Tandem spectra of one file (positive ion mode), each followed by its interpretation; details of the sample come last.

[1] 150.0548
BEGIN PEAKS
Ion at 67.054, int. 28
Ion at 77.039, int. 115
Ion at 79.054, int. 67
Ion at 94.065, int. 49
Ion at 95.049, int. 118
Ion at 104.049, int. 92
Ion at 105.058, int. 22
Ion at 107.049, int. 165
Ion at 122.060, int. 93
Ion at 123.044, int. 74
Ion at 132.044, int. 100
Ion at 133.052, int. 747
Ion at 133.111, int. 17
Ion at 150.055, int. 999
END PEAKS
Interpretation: Level 3: related to the [M+H]+ ion of Jineol, Oc1cnc2c(O)cccc2c1, with -C (-12.0000 Da). Likely C8H7NO2, observed as [M+H]+. Treat the relationship as a lead only. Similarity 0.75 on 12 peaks. RT = 2.5 min.
Peaks:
  67.054 = C5H7+
  77.039 = C6H5+
  79.054 = C6H7+
  94.065 = C6H8N+
  95.049 = C6H7O+
  104.049 = C7H6N+
  107.049 = C7H7O+
  122.060 = C7H8NO+
  132.044 = C8H6NO+
  133.052 = C8H7NO+•
  150.055 = C8H8NO2+ precursor

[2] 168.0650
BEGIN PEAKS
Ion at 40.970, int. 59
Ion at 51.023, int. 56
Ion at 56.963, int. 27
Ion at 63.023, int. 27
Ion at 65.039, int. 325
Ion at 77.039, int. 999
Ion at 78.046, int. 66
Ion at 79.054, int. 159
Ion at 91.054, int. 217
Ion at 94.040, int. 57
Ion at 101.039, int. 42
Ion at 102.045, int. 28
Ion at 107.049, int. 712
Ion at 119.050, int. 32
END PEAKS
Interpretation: The ion is C8H10NO3+. (p = 1.00). RT = 2.6 min.
Peaks:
  51.023 = C4H3+
  65.039 = C5H5+
  77.039 = C6H5+
  79.054 = C6H7+
  91.054 = C7H7+
  107.049 = C7H7O+

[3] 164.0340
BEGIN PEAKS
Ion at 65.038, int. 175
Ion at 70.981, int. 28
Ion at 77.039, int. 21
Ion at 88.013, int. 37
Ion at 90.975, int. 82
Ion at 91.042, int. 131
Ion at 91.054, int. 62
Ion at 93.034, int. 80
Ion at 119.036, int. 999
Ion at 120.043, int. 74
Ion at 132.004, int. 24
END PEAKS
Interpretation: The ion is C8H6NO3+. (p = 0.96). RT = 2.5 min.
Peaks:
  65.038 = C5H5+
  91.042 = C6H5N+•
  93.034 = C6H5O+
  119.036 = C7H5NO+•
  120.043 = C7H6NO+

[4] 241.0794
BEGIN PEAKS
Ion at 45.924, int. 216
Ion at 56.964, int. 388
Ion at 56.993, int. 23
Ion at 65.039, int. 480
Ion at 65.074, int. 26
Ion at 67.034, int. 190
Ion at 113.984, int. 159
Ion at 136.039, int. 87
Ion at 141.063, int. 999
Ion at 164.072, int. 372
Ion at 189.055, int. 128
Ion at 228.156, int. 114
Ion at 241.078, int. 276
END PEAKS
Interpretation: Unknown. RT = 2.5 min

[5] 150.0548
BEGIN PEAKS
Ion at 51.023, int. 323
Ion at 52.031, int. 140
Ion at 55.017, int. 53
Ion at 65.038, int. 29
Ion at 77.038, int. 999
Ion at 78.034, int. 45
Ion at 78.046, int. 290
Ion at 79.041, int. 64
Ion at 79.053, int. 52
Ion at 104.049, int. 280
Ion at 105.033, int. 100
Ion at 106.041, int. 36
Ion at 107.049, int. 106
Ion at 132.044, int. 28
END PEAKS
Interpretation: The ion is C8H8NO2+. (p = 1.00). RT = 2.5 min.
Peaks:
  51.023 = C4H3+
  55.017 = C3H3O+
  77.038 = C6H5+
  78.034 = C5H4N+
  78.046 = C6H6+•
  79.053 = C6H7+
  104.049 = C7H6N+
  105.033 = C7H5O+
  107.049 = C7H7O+

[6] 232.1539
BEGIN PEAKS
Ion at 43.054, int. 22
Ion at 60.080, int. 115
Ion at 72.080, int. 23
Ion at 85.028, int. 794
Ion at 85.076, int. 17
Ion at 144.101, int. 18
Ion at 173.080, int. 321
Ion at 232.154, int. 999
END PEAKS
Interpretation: [M]+ of CAR 4:0, C11H22NO4; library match, given at the level the spectrum supports. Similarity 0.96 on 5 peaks. RT = 2.6 min.
Peaks:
  60.080 = C3H10N+
  85.028 = C4H5O2+
  144.101 = C7H14NO2+
  173.080 = C8H13O4+
  232.154 = C11H22NO4+ precursor

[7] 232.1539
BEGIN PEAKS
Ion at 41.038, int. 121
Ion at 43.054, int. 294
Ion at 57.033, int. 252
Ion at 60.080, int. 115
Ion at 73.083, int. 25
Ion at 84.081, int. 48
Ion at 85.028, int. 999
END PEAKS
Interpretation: The ion is C11H22NO4+. (p = 1.00). RT = 2.6 min.
Peaks:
  41.038 = C3H5+
  43.054 = C3H7+
  57.033 = C3H5O+
  60.080 = C3H10N+
  84.081 = C5H10N+
  85.028 = C4H5O2+

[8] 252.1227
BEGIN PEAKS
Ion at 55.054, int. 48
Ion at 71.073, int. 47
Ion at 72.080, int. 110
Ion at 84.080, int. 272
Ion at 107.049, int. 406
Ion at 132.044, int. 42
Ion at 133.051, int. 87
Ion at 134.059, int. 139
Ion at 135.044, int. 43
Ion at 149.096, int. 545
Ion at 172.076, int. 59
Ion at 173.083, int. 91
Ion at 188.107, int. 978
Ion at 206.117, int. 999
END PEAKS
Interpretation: Likely formula C13H17NO4 ([M+H]+, ion C13H18NO4+). (p = 0.98). RT = 2.7 min.
Peaks:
  55.054 = C4H7+
  72.080 = C4H10N+
  84.080 = C5H10N+
  107.049 = C7H7O+
  132.044 = C8H6NO+
  134.059 = C8H8NO+
  135.044 = C8H7O2+
  149.096 = C10H13O+
  172.076 = C11H10NO+
  188.107 = C12H14NO+
  206.117 = C12H16NO2+

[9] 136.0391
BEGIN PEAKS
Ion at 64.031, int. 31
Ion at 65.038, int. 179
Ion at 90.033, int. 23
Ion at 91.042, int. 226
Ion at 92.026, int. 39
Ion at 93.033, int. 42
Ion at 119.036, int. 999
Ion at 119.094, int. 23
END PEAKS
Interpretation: The ion is C7H6NO2+. (p = 0.99). RT = 2.5 min.
Peaks:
  65.038 = C5H5+
  91.042 = C6H5N+•
  93.033 = C6H5O+
  119.036 = C7H5NO+•

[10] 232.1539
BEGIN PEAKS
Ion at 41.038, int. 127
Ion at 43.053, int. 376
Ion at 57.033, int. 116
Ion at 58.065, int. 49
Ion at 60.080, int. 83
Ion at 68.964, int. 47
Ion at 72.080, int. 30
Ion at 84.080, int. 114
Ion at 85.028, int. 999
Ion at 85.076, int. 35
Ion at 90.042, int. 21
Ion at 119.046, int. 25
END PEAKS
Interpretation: The ion is C11H22NO4+. (p = 1.00). RT = 2.7 min.
Peaks:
  41.038 = C3H5+
  43.053 = C3H7+
  57.033 = C3H5O+
  58.065 = C3H8N+
  60.080 = C3H10N+
  84.080 = C5H10N+
  85.028 = C4H5O2+

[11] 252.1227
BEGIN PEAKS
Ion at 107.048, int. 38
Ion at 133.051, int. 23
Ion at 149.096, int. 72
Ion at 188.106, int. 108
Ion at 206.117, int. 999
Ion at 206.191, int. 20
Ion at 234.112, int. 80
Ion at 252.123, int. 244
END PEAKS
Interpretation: Likely formula C13H17NO4 ([M+H]+, ion C13H18NO4+). (p = 0.98). RT = 2.6 min.
Peaks:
  149.096 = C10H13O+
  188.106 = C12H14NO+
  206.117 = C12H16NO2+
  234.112 = C13H16NO3+
  252.123 = C13H18NO4+ precursor

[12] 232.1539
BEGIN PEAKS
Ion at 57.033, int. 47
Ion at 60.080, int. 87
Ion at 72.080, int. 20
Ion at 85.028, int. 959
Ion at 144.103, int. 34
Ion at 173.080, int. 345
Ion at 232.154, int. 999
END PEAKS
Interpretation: The ion is C11H22NO4+. Class: Fatty Acyls. (p = 1.00). RT = 2.7 min.
Peaks:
  57.033 = C3H5O+
  60.080 = C3H10N+
  85.028 = C4H5O2+
  173.080 = C8H13O4+
  232.154 = C11H22NO4+ precursor

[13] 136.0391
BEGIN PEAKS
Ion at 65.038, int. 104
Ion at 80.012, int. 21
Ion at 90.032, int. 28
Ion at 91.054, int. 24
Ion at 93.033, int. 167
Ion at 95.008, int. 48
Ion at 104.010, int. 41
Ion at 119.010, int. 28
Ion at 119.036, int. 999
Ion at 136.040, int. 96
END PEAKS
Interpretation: The ion is C7H6NO2+. (p = 0.99). RT = 2.6 min.
Possible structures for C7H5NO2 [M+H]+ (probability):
  3-oxido-1,3-benzoxazol-3-ium, [O-][n+]1coc2ccccc21 0.13
  none of these 0.87
Peaks:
  65.038 = C5H5+
  93.033 = C6H5O+
  119.036 = C7H5NO+•
  136.040 = C7H6NO2+ precursor

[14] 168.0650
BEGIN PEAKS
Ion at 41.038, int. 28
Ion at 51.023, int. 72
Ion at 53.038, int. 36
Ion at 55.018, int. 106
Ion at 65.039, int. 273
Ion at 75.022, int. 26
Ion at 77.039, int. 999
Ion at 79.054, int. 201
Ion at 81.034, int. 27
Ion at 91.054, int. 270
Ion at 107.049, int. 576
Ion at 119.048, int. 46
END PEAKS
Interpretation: The ion is C8H10NO3+. (p = 1.00). RT = 2.6 min.
Peaks:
  51.023 = C4H3+
  55.018 = C3H3O+
  65.039 = C5H5+
  77.039 = C6H5+
  79.054 = C6H7+
  91.054 = C7H7+
  107.049 = C7H7O+

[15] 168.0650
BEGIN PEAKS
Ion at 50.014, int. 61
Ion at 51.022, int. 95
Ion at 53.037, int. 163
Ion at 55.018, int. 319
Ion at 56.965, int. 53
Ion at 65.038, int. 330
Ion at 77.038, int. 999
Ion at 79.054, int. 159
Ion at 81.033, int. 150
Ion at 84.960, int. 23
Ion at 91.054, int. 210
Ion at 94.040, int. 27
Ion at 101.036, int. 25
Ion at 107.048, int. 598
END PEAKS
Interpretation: The ion is C8H10NO3+. (p = 1.00). RT = 2.7 min.
Peaks:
  55.018 = C3H3O+
  65.038 = C5H5+
  77.038 = C6H5+
  79.054 = C6H7+
  81.033 = C5H5O+
  91.054 = C7H7+
  107.048 = C7H7O+

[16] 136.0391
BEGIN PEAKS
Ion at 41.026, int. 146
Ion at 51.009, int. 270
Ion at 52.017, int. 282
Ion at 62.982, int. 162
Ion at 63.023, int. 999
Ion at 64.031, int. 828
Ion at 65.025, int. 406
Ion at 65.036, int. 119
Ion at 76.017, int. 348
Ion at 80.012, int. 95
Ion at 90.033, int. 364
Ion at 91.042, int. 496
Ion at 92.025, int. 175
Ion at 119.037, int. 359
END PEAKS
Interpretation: The ion is C7H6NO2+. (p = 0.99). RT = 2.6 min.
Peaks:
  51.009 = C3HN+•
  52.017 = C3H2N+
  63.023 = C5H3+
  64.031 = C5H4+•
  65.025 = C4H3N+•
  90.033 = C6H4N+
  91.042 = C6H5N+•
  92.025 = C6H4O+•
  119.037 = C7H5NO+•

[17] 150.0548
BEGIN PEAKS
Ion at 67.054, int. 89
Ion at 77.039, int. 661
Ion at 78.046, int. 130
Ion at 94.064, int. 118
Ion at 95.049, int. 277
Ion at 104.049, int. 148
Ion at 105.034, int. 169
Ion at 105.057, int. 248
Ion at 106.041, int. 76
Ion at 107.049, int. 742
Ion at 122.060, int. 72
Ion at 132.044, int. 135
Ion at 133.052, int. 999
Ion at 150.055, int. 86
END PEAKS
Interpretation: The ion is C8H8NO2+. (p = 1.00). RT = 2.6 min.
Peaks:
  67.054 = C5H7+
  77.039 = C6H5+
  78.046 = C6H6+•
  95.049 = C6H7O+
  104.049 = C7H6N+
  105.034 = C7H5O+
  105.057 = C7H7N+•
  107.049 = C7H7O+
  122.060 = C7H8NO+
  132.044 = C8H6NO+
  133.052 = C8H7NO+•
  150.055 = C8H8NO2+ precursor

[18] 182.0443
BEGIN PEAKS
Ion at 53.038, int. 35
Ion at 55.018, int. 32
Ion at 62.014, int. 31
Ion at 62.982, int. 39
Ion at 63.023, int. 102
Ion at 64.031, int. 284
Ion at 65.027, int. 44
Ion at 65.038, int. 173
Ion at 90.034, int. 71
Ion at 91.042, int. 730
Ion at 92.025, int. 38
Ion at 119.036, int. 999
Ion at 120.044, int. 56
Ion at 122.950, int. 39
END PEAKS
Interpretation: Ion formula probably C8H8NO4+. (p = 0.76). RT = 2.6 min.
Peaks:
  63.023 = C5H3+
  64.031 = C5H4+•
  65.038 = C5H5+
  90.034 = C6H4N+
  91.042 = C6H5N+•
  119.036 = C7H5NO+•
  120.044 = C7H6NO+

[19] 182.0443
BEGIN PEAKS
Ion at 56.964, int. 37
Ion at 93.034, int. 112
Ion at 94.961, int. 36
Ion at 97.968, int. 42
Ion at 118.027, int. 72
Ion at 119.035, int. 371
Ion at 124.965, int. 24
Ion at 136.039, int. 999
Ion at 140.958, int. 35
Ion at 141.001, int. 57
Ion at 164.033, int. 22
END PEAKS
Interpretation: Likely formula C8H7NO4 ([M+H]+, ion C8H8NO4+). (p = 0.96). RT = 2.7 min.
Peaks:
  93.034 = C6H5O+
  136.039 = C7H6NO2+

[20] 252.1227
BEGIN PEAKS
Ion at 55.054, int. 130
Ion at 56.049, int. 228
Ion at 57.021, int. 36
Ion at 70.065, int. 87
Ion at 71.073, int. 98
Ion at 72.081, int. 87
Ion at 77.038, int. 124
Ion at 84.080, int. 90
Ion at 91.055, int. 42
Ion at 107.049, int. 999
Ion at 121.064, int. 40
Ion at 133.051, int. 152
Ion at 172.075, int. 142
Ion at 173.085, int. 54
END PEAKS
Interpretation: Likely formula C13H17NO4 ([M+H]+, ion C13H18NO4+). (p = 0.99). RT = 2.6 min.
Peaks:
  55.054 = C4H7+
  56.049 = C3H6N+
  70.065 = C4H8N+
  72.081 = C4H10N+
  77.038 = C6H5+
  84.080 = C5H10N+
  91.055 = C7H7+
  107.049 = C7H7O+
  133.051 = C8H7NO+•
  172.075 = C11H10NO+

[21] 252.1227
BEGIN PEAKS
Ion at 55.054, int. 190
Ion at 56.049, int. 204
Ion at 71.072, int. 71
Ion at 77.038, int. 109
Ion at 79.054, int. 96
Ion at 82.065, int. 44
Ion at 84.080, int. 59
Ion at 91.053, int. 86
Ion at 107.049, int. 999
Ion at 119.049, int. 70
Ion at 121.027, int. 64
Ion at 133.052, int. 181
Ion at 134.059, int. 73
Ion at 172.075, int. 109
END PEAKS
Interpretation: Likely formula C13H17NO4 ([M+H]+, ion C13H18NO4+). (p = 0.99). RT = 2.7 min.
Peaks:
  55.054 = C4H7+
  56.049 = C3H6N+
  77.038 = C6H5+
  79.054 = C6H7+
  82.065 = C5H8N+
  84.080 = C5H10N+
  91.053 = C7H7+
  107.049 = C7H7O+
  119.049 = C8H7O+
  121.027 = C7H5O2+
  133.052 = C8H7NO+•
  134.059 = C8H8NO+
  172.075 = C11H10NO+

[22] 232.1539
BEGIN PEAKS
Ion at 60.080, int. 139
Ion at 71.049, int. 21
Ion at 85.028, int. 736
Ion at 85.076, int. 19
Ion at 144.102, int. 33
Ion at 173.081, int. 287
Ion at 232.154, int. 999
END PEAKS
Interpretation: The ion is C11H22NO4+. (p = 1.00). RT = 2.6 min.
Peaks:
  60.080 = C3H10N+
  85.028 = C4H5O2+
  144.102 = C7H14NO2+
  173.081 = C8H13O4+
  232.154 = C11H22NO4+ precursor

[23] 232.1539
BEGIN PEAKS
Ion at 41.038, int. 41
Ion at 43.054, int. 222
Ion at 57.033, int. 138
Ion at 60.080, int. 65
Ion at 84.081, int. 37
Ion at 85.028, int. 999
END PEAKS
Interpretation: The ion is C11H22NO4+. (p = 1.00). RT = 2.6 min.
Peaks:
  41.038 = C3H5+
  43.054 = C3H7+
  57.033 = C3H5O+
  60.080 = C3H10N+
  85.028 = C4H5O2+

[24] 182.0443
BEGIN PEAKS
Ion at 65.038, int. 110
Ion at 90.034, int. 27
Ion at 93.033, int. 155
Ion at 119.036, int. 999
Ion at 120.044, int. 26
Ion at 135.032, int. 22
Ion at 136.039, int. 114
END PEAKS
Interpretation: Likely formula C8H7NO4 ([M+H]+, ion C8H8NO4+). (p = 0.89). RT = 2.6 min.
Possible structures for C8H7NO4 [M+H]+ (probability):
  2-hydroxyimino-2-(2-hydroxyphenyl)acetic acid, O=C(O)C(=NO)c1ccccc1O 0.14
  2-hydroxyimino-2-(4-hydroxyphenyl)acetic acid, O=C(O)C(=NO)c1ccc(O)cc1 (in silico) 0.05
  none of these 0.81
Peaks:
  65.038 = C5H5+
  93.033 = C6H5O+
  119.036 = C7H5NO+•
  136.039 = C7H6NO2+

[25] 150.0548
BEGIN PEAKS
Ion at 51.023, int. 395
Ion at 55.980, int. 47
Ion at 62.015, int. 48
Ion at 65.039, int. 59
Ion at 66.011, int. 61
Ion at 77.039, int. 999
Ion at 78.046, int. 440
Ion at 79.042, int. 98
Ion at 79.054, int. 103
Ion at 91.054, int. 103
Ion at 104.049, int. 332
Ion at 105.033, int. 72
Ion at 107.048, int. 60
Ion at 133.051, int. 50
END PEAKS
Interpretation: The ion is C8H8NO2+. (p = 1.00). RT = 2.6 min.
Peaks:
  51.023 = C4H3+
  65.039 = C5H5+
  77.039 = C6H5+
  78.046 = C6H6+•
  79.054 = C6H7+
  91.054 = C7H7+
  104.049 = C7H6N+
  105.033 = C7H5O+
  107.048 = C7H7O+

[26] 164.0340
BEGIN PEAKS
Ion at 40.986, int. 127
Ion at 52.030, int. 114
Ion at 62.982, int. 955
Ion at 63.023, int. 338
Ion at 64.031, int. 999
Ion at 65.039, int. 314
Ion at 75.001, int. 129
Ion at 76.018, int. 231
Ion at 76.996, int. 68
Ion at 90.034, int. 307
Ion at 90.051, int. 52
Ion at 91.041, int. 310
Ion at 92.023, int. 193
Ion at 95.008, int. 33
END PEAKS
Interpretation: Likely formula C8H5NO3 ([M+H]+, ion C8H6NO3+). (p = 0.91). RT = 2.6 min.
Peaks:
  63.023 = C5H3+
  64.031 = C5H4+•
  65.039 = C5H5+
  90.034 = C6H4N+
  91.041 = C6H5N+•

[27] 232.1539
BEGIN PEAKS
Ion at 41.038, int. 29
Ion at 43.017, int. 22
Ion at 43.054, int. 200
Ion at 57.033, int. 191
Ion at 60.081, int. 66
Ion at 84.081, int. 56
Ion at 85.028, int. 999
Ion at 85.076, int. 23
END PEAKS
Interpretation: The ion is C11H22NO4+. Class: Fatty Acyls. (p = 1.00). RT = 2.6 min.
Peaks:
  43.054 = C3H7+
  57.033 = C3H5O+
  60.081 = C3H10N+
  84.081 = C5H10N+
  85.028 = C4H5O2+

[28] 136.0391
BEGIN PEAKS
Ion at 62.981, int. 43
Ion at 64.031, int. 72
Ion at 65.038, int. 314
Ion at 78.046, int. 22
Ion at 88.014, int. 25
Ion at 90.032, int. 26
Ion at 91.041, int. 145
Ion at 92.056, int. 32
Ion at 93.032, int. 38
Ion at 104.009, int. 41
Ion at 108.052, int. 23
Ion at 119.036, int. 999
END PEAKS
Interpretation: The ion is C7H6NO2+. (p = 0.99). RT = 2.6 min.
Possible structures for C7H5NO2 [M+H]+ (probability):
  3-oxido-1,3-benzoxazol-3-ium, [O-][n+]1coc2ccccc21 0.13
  none of these 0.87
Peaks:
  65.038 = C5H5+
  91.041 = C6H5N+•
  119.036 = C7H5NO+•

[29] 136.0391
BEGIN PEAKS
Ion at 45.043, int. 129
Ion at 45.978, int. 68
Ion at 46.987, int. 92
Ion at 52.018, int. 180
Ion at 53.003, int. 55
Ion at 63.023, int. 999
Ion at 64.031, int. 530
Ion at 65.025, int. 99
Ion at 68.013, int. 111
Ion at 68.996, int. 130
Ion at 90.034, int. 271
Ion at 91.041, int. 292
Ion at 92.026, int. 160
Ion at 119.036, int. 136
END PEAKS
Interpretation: The ion is C7H6NO2+. (p = 0.99). RT = 2.6 min.
Peaks:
  52.018 = C3H2N+
  53.003 = C3HO+
  63.023 = C5H3+
  64.031 = C5H4+•
  68.013 = C3H2NO+
  90.034 = C6H4N+
  91.041 = C6H5N+•
  92.026 = C6H4O+•
  119.036 = C7H5NO+•

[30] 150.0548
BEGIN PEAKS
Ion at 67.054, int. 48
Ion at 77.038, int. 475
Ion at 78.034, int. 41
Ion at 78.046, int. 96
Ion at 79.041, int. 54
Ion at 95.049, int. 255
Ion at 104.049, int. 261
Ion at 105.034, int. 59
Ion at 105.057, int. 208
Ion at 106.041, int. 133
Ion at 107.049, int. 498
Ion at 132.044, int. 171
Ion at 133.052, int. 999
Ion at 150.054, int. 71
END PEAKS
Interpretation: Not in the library, but it fragments like Jineol (Oc1cnc2c(O)cccc2c1) offset by -12.0000 = -C. Likely C8H7NO2, observed as [M+H]+. The link is tentative. RT = 2.5 min.
Peaks:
  67.054 = C5H7+
  77.038 = C6H5+
  78.034 = C5H4N+
  95.049 = C6H7O+
  104.049 = C7H6N+
  105.034 = C7H5O+
  105.057 = C7H7N+•
  107.049 = C7H7O+
  132.044 = C8H6NO+
  133.052 = C8H7NO+•
  150.054 = C8H8NO2+ precursor

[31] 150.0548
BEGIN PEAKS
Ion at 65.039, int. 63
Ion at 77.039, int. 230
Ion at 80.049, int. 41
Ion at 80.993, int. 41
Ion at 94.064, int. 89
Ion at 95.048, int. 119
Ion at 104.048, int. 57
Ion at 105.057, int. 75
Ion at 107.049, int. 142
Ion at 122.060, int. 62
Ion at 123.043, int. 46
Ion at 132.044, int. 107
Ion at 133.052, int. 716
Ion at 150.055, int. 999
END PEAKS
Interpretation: The ion is C8H8NO2+. (p = 1.00). RT = 2.6 min.
Peaks:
  65.039 = C5H5+
  77.039 = C6H5+
  80.049 = C5H6N+
  94.064 = C6H8N+
  95.048 = C6H7O+
  104.048 = C7H6N+
  105.057 = C7H7N+•
  107.049 = C7H7O+
  122.060 = C7H8NO+
  123.043 = C7H7O2+
  132.044 = C8H6NO+
  133.052 = C8H7NO+•
  150.055 = C8H8NO2+ precursor

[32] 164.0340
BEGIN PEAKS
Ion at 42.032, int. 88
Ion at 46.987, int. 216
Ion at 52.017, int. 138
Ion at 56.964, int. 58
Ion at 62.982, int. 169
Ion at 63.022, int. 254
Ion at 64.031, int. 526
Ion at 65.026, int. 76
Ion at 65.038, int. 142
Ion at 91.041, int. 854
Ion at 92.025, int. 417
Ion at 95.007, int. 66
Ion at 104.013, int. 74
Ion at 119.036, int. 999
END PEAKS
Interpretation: The ion is C8H6NO3+. (p = 0.96). RT = 2.5 min.
Peaks:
  52.017 = C3H2N+
  63.022 = C5H3+
  64.031 = C5H4+•
  65.038 = C5H5+
  91.041 = C6H5N+•
  92.025 = C6H4O+•
  119.036 = C7H5NO+•

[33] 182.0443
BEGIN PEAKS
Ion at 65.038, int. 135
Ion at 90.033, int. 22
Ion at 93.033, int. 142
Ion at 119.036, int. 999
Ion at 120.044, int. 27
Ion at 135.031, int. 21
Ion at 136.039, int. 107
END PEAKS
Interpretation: Likely formula C8H7NO4 ([M+H]+, ion C8H8NO4+). (p = 0.89). RT = 2.6 min.
Possible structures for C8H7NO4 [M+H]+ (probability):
  2-hydroxyimino-2-(2-hydroxyphenyl)acetic acid, O=C(O)C(=NO)c1ccccc1O 0.14
  2-hydroxyimino-2-(4-hydroxyphenyl)acetic acid, O=C(O)C(=NO)c1ccc(O)cc1 (in silico) 0.05
  none of these 0.81
Peaks:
  65.038 = C5H5+
  93.033 = C6H5O+
  119.036 = C7H5NO+•
  136.039 = C7H6NO2+

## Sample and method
Source: Aspergillus section Flavi
MS platform: Agilent Quadrupole Time-of-Flight LC/MS
This injection: medium: Czapek yeast agar (CYA); material: agar culture plugs; extract: isopropanol:ethyl acetate (1:3) with 1% formic acid; time: 7 days
Data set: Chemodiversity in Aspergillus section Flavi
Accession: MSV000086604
